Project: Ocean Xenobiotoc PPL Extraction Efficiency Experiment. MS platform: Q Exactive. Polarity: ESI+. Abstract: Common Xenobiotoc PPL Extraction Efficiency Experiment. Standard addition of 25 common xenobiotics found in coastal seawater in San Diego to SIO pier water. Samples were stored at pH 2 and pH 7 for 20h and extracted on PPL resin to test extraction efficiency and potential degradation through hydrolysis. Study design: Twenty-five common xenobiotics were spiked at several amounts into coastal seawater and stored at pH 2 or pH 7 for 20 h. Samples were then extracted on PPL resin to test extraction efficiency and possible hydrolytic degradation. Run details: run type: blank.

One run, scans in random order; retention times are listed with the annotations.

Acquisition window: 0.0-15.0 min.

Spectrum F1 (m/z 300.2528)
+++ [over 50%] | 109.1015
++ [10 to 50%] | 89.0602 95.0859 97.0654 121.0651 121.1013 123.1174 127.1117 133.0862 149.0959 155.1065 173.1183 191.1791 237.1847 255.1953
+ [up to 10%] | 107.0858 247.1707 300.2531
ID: Assigned ions: 149.0959 C10H13O+, 109.1015 C8H13+. The ion is C17H34NO3+. Estimated probability 0.98. Eluted at 553 s.

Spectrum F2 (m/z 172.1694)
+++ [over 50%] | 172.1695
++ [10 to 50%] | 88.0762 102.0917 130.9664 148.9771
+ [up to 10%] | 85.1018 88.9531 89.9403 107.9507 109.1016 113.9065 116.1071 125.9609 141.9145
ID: Peaks explained: 116.1071 C6H14NO+, 109.1016 C8H13+, 102.0917 C5H12NO+, 88.0762 C4H10NO+. C10H22NO+; most likely C10H21NO as [M+H]+. No structure assigned. Estimated probability 0.99. Eluted at 541 s.
Chance of each structure for C10H21NO [M+H]+: Decanamide, CCCCCCCCCC(N)=O, p=12% | N,N-Dimethyloctanamide, CCCCCCCC(=O)N(C)C, p=7% | not listed, p=81%

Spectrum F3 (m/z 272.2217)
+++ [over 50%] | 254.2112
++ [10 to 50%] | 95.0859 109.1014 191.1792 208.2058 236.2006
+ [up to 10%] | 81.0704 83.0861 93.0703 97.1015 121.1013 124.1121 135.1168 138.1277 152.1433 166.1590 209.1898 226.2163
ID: Assigned ions: 254.2112 C15H28NO2+, 208.2058 C14H26N+, 95.0859 C7H11+. C15H30NO3+; most likely C15H29NO3 as [M+H]+. No structure assigned. Estimated probability 0.98. Eluted at 528 s.
Chance of each structure for C15H29NO3 [M+H]+: 15-amino-15-oxopentadecanoic acid, NC(=O)CCCCCCCCCCCCCC(=O)O (in silico), p=16% | not listed, p=84%

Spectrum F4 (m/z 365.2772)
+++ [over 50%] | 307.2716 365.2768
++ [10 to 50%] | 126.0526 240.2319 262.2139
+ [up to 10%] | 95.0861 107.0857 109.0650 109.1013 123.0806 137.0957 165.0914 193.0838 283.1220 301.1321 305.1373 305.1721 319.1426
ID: Assigned ions: 307.2716 C17H36N2NaO+, 262.2139 C15H29NNaO+, 240.2319 C15H30NO+, 126.0526 C4H9NNaO2+. [M+Na]+ of C19H38N2O3: Lauramidopropyl betaine, CCCCCCCCCCCC(=O)NCCC[N+](C)(C)CC(=O)[O-], or an isomer much like it. Likely class: Carboxylic acids and derivatives. Estimated probability 0.93. Eluted at 513 s.
Chance of each structure for C19H38N2O3 [M+Na]+: Lauramidopropyl betaine, CCCCCCCCCCCC(=O)NCCC[N+](C)(C)CC(=O)[O-], p=93% | not listed, p=7%

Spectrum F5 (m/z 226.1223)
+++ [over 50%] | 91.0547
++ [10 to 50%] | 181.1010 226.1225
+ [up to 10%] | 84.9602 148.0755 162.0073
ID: Assigned ions: 181.1010 C14H13+, 148.0755 C9H10NO+, 91.0547 C7H7+. The ion is C15H16NO+. Estimated probability 1.00. Eluted at 538 s.

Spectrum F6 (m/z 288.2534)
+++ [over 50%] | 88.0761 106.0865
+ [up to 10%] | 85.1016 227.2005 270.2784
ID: Fragments: 106.0865 C4H12NO2+, 88.0761 C4H10NO+. [M+H]+ of C16H33NO3: Lauryl diethanolamide, CCCCCCCCCCCC(=O)N(CCO)CCO, or an isomer much like it. Likely class: Fatty Acyls. Estimated probability 0.98. Eluted at 556 s.
Chance of each structure for C16H33NO3 [M+H]+: Lauryl diethanolamide, CCCCCCCCCCCC(=O)N(CCO)CCO, p=16% | not listed, p=84%

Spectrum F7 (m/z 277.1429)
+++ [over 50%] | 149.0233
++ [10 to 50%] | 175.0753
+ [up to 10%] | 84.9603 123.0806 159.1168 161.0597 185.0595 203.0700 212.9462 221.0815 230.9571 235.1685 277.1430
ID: Fragments: 203.0700 C12H11O3+, 175.0753 C11H11O2+, 149.0233 C8H5O3+. The ion is C16H21O4+. Estimated probability 1.00. Eluted at 554 s.

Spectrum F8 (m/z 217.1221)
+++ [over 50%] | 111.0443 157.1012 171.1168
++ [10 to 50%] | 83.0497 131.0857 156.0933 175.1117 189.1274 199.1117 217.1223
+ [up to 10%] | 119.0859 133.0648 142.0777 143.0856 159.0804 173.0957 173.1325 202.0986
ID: Fragments: 199.1117 C14H15O+, 189.1274 C13H17O+, 175.1117 C12H15O+, 171.1168 C13H15+, 157.1012 C12H13+, 111.0443 C6H7O2+. The ion is C14H17O2+. Estimated probability 1.00. Eluted at 532 s.

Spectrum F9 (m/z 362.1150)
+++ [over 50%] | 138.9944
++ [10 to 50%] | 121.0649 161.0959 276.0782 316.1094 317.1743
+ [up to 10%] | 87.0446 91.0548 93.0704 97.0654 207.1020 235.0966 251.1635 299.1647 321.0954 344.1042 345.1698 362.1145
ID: Peaks explained: 161.0959 C11H13O+, 138.9944 C7H4ClO+, 121.0649 C8H9O+. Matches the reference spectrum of bezafibrate. Formula C19H20ClNO4, ion [M+H]+, structure O=C(NCCc1ccc(OC(C)(C)C(=O)O)cc1)c1ccc(Cl)cc1. (Benzenoids > Benzene and substituted derivatives). Eluted at 524 s.

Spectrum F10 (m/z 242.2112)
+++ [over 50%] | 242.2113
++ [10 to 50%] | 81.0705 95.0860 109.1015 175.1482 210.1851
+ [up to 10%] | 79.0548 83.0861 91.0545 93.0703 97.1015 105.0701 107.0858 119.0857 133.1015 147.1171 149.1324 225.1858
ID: Peaks explained: 210.1851 C13H24NO+, 95.0860 C7H11+. The ion is C14H28NO2+. Estimated probability 1.00. Eluted at 561 s.

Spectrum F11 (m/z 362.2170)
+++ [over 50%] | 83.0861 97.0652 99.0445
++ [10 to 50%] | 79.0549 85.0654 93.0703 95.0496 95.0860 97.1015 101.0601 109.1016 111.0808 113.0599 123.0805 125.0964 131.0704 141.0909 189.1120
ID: Fragments: 113.0599 C6H9O2+, 99.0445 C5H7O2+, 97.0652 C6H9O+, 83.0861 C6H11+. Ion formula probably C17H32NO7+. Estimated probability 0.79. Eluted at 562 s.

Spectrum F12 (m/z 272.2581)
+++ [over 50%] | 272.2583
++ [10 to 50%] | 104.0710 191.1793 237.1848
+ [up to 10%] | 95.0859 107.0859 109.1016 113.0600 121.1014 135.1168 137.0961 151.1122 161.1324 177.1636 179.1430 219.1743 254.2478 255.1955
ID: Fragment formulas: 191.1793 C14H23+, 109.1016 C8H13+, 104.0710 C4H10NO2+. The ion is C16H34NO2+. Estimated probability 0.97. Eluted at 552 s.

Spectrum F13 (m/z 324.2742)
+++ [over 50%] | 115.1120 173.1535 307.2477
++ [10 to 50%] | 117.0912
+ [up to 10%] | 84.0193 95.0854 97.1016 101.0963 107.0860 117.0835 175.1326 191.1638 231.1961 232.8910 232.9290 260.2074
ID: Assigned ions: 307.2477 C16H35O5+, 173.1535 C10H21O2+, 117.0912 C6H13O2+, 115.1120 C7H15O+, 101.0963 C6H13O+, 97.1016 C7H13+. C16H38NO5+; most likely C16H34O5 as [M+NH4]+. No structure assigned. Likely class: Organooxygen compounds. Estimated probability 0.99. Eluted at 541 s.
Chance of each structure for C16H34O5 [M+NH4]+: CCCCOCC(C)OCC(C)OCC(C)OCC(C)O, p=45% | 3-[3-[3-(3-butoxypropoxy)propoxy]propoxy]propan-1-ol, CCCCOCCCOCCCOCCCOCCCO, p=16% | 2-[2-[2-(2-butoxypropoxy)propoxy]propoxy]propan-1-ol, CCCCOC(C)COC(C)COC(C)COC(C)CO, p=4% | not listed, p=35%

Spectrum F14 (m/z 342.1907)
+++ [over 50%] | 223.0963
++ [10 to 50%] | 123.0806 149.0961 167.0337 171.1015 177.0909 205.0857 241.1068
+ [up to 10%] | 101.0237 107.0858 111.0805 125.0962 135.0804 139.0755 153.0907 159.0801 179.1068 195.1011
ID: Assigned ions: 223.0963 C12H15O4+, 177.0909 C11H13O2+, 171.1015 C9H15O3+. C17H28NO6+; most likely C17H24O6 as [M+NH4]+. No structure assigned. Estimated probability 0.90. Eluted at 526 s.

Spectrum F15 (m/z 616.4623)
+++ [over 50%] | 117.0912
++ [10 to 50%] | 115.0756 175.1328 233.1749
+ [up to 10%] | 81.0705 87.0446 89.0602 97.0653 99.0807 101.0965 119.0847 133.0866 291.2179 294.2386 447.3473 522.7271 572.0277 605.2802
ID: Fragments: 233.1749 C12H25O4+, 175.1328 C9H19O3+, 117.0912 C6H13O2+, 115.0756 C6H11O2+, 89.0602 C4H9O2+, 87.0446 C4H7O2+. [M+NH4]+ of C30H62O11: PPG (10), CC(O)COC(C)COC(C)COC(C)COC(C)COC(C)COC(C)COC(C)COC(C)COC(C)CO, or an isomer much like it. Likely class: Organooxygen compounds. Estimated probability 0.94. Eluted at 547 s.
Chance of each structure for C30H62O11 [M+NH4]+: PPG (10), CC(O)COC(C)COC(C)COC(C)COC(C)COC(C)COC(C)COC(C)COC(C)COC(C)CO, p=47% | CC(O)COC(C)COC(C)COC(C)COC(C)COCC(C)OCC(C)OCC(C)OCC(C)OCC(C)O, p=10% | not listed, p=43%

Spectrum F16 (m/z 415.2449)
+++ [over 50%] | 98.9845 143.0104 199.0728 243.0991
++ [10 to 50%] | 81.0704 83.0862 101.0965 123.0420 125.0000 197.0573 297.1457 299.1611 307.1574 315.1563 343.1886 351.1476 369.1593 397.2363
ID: [M+H]+ of C18H39O8P; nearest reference CCCCOCCOP(=O)(OCCOCCCC)OCCOCCC(C)O, or a close isomer. Eluted at 542 s.
